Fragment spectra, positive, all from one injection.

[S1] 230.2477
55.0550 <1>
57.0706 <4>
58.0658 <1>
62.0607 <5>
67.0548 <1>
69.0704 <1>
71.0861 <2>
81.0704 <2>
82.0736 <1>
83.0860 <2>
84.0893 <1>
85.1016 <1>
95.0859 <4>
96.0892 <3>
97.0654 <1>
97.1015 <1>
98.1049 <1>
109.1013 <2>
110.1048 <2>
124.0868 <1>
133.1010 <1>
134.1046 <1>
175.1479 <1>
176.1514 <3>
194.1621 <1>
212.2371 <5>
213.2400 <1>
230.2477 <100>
Fragment formulas: 212.2371 C14H30N+, 62.0607 C2H8NO+. C14H32NO+; most likely C14H31NO as [M+H]+. No structure assigned. Estimated probability 0.78. RT 318 s.

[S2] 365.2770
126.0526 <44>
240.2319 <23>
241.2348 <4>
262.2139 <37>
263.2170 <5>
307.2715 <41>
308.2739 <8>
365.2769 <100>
Lauramidopropyl betaine, CCCCCCCCCCCC(=O)NCCC[N+](C)(C)CC(=O)[O-] or a close isomer (C19H38N2O3, [M+Na]+). Class: Carboxylic acids and derivatives. Estimated probability 0.93. RT 320 s.
Structure candidates for C19H38N2O3 [M+Na]+, most likely first: Lauramidopropyl betaine, CCCCCCCCCCCC(=O)NCCC[N+](C)(C)CC(=O)[O-], p=93% | something else, p=7%

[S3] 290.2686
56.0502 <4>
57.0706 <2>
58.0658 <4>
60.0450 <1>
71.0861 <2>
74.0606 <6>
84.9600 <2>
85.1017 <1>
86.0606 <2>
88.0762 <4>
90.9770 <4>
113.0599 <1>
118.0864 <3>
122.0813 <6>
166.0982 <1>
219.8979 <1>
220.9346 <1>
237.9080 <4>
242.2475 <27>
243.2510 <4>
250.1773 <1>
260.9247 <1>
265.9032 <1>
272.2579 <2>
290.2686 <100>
Fragments: 242.2475 C15H32NO+, 122.0813 C4H12NO3+. The ion is C16H36NO3+. Class: Organonitrogen compounds. Estimated probability 0.99. RT 321 s.

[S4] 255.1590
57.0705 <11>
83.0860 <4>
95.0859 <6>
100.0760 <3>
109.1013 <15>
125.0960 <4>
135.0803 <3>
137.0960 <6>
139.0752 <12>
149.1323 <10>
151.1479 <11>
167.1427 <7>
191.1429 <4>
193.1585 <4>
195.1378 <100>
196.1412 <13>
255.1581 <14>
Main product ions: 195.1378 C12H19O2+, 151.1479 C11H19+, 149.1323 C11H17+, 139.0752 C8H11O2+, 109.1013 C8H13+, 57.0705 C4H9+. The ion is C14H23O4+. Estimated probability 0.99. RT 323 s.

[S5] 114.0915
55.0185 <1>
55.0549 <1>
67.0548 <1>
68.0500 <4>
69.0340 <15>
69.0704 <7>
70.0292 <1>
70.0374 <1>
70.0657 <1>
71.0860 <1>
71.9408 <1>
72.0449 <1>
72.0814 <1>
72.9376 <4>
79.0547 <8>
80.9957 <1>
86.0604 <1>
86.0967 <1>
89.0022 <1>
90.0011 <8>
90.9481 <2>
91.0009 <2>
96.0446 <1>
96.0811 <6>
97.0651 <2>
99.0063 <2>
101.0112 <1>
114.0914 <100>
Fragment formulas: 97.0651 C6H9O+, 96.0811 C6H10N+, 79.0547 C6H7+, 69.0704 C5H9+, 69.0340 C4H5O+, 68.0500 C4H6N+. The ion is C6H12NO+. Estimated probability 1.00. RT 328 s.
Structure candidates, most likely first: Caprolactam, OC1=NCCCCC1 as [M+H]+, p=32% | Aminocaproic acid, NCCCCCC(=O)O as [M+H-H2O]+, p=5% | something else, p=63%

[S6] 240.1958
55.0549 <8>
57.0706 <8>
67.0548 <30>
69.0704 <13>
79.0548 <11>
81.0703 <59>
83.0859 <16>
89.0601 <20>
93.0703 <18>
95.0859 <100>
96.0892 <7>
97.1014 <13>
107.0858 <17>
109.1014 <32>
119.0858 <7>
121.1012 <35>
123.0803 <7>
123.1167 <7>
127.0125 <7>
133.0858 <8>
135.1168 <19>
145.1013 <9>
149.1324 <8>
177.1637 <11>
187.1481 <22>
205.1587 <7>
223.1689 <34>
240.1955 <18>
Fragment formulas: 121.1012 C9H13+, 95.0859 C7H11+, 81.0703 C6H9+. The ion is C14H26NO2+. Estimated probability 0.99. RT 330 s.

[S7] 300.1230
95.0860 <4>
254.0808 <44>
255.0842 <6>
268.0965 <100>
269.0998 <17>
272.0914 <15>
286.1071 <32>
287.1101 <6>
Fragment formulas: 268.0965 C16H14NO3+, 254.0808 C15H12NO3+. C17H18NO4+; most likely C17H17NO4 as [M+H]+. No structure assigned. Estimated probability 0.94. RT 335 s.

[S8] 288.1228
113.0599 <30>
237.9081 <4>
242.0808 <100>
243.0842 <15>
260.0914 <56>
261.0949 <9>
Fragments: 260.0914 C14H14NO4+, 242.0808 C14H12NO3+. C16H18NO4+; most likely C16H17NO4 as [M+H]+. No structure assigned. Estimated probability 0.96. RT 336 s.

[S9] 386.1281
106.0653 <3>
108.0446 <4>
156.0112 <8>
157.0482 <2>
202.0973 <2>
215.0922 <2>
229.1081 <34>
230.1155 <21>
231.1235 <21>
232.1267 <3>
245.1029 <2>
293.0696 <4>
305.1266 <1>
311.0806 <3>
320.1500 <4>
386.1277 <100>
Peaks explained: 231.1235 C12H15N4O+, 229.1081 C12H13N4O+, 156.0112 C6H6NO2S+. C18H20N5O3S+; most likely C18H19N5O3S as [M+H]+. No structure assigned. Class: Benzene and substituted derivatives. Estimated probability 0.99. RT 343 s.
Structure candidates for C18H19N5O3S [M+H]+, most likely first: Nc1ccc(S(=O)(=O)Nc2nc3ccccc3nc2N2CCOCC2)cc1, p=11% | something else, p=89%

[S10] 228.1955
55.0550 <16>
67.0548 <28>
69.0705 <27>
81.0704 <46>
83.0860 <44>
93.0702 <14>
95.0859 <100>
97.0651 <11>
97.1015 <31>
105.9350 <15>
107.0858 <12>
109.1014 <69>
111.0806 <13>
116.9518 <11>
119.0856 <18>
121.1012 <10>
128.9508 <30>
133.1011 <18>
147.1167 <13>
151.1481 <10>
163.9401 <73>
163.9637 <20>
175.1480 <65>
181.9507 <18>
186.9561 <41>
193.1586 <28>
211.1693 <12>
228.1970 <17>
Main product ions: 175.1480 C13H19+, 109.1014 C8H13+, 97.1015 C7H13+, 95.0859 C7H11+, 83.0860 C6H11+, 81.0704 C6H9+. The ion is C13H26NO2+. Estimated probability 1.00. RT 343 s.

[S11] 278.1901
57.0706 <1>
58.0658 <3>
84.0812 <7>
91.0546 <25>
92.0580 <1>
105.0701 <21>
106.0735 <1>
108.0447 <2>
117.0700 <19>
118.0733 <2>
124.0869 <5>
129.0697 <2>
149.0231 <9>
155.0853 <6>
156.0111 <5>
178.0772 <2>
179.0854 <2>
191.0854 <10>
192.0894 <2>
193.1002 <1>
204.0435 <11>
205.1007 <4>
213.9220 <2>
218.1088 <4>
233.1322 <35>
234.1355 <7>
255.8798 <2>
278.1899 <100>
Assigned ions: 233.1322 C18H17+, 117.0700 C9H9+, 105.0701 C8H9+, 91.0546 C7H7+. The ion is C20H24N+. Class: Dibenzocycloheptenes. Estimated probability 1.00. RT 356 s.

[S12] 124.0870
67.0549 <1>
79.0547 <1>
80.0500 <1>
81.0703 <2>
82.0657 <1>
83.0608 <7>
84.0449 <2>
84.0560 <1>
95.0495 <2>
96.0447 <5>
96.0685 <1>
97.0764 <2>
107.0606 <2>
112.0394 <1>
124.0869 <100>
Peaks explained: 107.0606 C6H7N2+, 97.0764 C5H9N2+, 83.0608 C4H7N2+. The ion is C6H10N3+. Estimated probability 1.00. RT 369 s.

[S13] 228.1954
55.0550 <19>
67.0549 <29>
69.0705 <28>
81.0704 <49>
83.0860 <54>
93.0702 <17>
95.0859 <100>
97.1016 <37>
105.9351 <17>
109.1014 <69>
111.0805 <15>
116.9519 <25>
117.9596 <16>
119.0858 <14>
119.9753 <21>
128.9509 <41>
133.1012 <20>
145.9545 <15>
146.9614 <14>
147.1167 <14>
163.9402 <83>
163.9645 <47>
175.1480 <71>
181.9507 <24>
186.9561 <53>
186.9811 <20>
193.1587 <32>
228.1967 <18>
Main product ions: 175.1480 C13H19+, 109.1014 C8H13+, 97.1016 C7H13+, 95.0859 C7H11+, 83.0860 C6H11+, 81.0704 C6H9+. The ion is C13H26NO2+. Estimated probability 1.00. RT 377 s.

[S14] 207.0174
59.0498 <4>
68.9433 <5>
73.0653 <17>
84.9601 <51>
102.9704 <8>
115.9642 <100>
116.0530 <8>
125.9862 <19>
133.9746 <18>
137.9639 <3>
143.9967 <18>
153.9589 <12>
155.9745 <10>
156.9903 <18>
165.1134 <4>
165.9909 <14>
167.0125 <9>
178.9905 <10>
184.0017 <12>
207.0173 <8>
No confident match or formula. RT 382 s.

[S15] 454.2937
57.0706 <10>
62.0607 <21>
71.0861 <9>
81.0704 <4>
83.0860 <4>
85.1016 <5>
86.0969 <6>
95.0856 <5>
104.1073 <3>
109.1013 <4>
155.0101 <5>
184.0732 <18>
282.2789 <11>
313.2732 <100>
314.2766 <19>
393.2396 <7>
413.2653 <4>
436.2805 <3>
Fragment formulas: 313.2732 C19H37O3+, 62.0607 C2H8NO+. The ion is C21H45NO7P+. Estimated probability 1.00. RT 392 s.

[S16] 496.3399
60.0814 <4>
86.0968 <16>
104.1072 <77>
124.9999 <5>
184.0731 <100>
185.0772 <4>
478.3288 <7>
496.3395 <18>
Assigned ions: 478.3288 C24H49NO6P+, 184.0731 C5H15NO4P+, 104.1072 C5H14NO+, 86.0968 C5H12N+. Lipid: LPC 16:0 (C24H50NO7P, [M+H]+). RT 393 s.

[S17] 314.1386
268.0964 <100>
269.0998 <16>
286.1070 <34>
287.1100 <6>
Peaks explained: 286.1070 C16H16NO4+, 268.0964 C16H14NO3+. Best structure, with high confidence: Coumarin 314, CCOC(=O)c1cc2cc3c4c(c2oc1=O)CCCN4CCC3 (C18H19NO4, [M+H]+). Class: Coumarins and derivatives. Estimated probability 0.94. RT 403 s.
Structure candidates for C18H19NO4 [M+H]+, most likely first: Coumarin 314, CCOC(=O)c1cc2cc3c4c(c2oc1=O)CCCN4CCC3, p=94% | something else, p=6%

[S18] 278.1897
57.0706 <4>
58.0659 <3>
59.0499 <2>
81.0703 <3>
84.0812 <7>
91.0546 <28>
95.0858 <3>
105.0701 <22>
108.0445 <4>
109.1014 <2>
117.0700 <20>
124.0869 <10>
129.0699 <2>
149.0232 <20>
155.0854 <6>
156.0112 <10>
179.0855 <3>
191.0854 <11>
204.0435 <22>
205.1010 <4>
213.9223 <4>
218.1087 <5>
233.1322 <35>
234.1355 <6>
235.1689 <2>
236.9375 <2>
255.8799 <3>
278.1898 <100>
Assigned ions: 233.1322 C18H17+, 117.0700 C9H9+, 105.0701 C8H9+, 91.0546 C7H7+. The ion is C20H24N+. Class: Dibenzocycloheptenes. Estimated probability 1.00. RT 408 s.

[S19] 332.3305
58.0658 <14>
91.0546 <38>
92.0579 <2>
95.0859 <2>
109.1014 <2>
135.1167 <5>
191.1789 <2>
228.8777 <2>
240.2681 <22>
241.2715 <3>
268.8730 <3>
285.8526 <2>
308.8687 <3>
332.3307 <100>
Peaks explained: 240.2681 C16H34N+, 91.0546 C7H7+. Benzyl-dimethyl-tetradecylammonium, CCCCCCCCCCCCCC[N+](C)(C)Cc1ccccc1 or a close isomer (C23H42N, [M]+). Class: Benzene and substituted derivatives. Estimated probability 0.93. RT 409 s.
Structure candidates for C23H42N [M]+, most likely first: Benzyl-dimethyl-tetradecylammonium, CCCCCCCCCCCCCC[N+](C)(C)Cc1ccccc1, p=93% | something else, p=7%

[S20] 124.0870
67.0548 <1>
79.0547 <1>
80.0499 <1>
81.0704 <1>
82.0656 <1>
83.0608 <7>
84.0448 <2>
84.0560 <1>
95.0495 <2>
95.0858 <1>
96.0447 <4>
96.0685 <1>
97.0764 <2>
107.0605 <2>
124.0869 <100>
Fragment formulas: 107.0605 C6H7N2+, 97.0764 C5H9N2+, 84.0560 C3H6N3+, 83.0608 C4H7N2+, 80.0499 C5H6N+, 67.0548 C5H7+. The ion is C6H10N3+. Class: Diazines. Estimated probability 1.00. RT 412 s.

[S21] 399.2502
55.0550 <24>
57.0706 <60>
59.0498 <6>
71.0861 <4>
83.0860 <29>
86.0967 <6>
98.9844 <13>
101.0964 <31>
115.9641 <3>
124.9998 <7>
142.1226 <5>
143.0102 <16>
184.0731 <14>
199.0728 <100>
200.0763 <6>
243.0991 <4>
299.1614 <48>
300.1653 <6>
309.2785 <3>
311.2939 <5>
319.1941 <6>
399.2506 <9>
Main product ions: 299.1614 C12H28O6P+, 199.0728 C6H16O5P+, 57.0706 C4H9+. Best structure, with high confidence: Tri(butoxyethyl)phosphate, CCCCOCCOP(=O)(OCCOCCCC)OCCOCCCC (C18H39O7P, [M+H]+). Class: Organic phosphoric acids and derivatives. Estimated probability 0.95. RT 423 s.
Structure candidates for C18H39O7P [M+H]+, most likely first: Tri(butoxyethyl)phosphate, CCCCOCCOP(=O)(OCCOCCCC)OCCOCCCC, p=95% | something else, p=5%

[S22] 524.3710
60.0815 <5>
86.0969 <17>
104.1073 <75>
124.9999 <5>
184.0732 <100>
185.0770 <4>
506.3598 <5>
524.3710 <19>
Main product ions: 184.0732 C5H15NO4P+, 124.9999 C2H6O4P+, 104.1073 C5H14NO+, 86.0969 C5H12N+. [M+H]+ of LPC 18:0, C26H54NO7P (rule-based lipid annotation). RT 429 s.

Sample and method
Acquired on: Q Exactive
Preparation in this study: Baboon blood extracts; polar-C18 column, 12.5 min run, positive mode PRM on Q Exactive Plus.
Run type: standard
Method: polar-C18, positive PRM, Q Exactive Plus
Study: Massive UTEP BB Pos PRM 04192019
Repository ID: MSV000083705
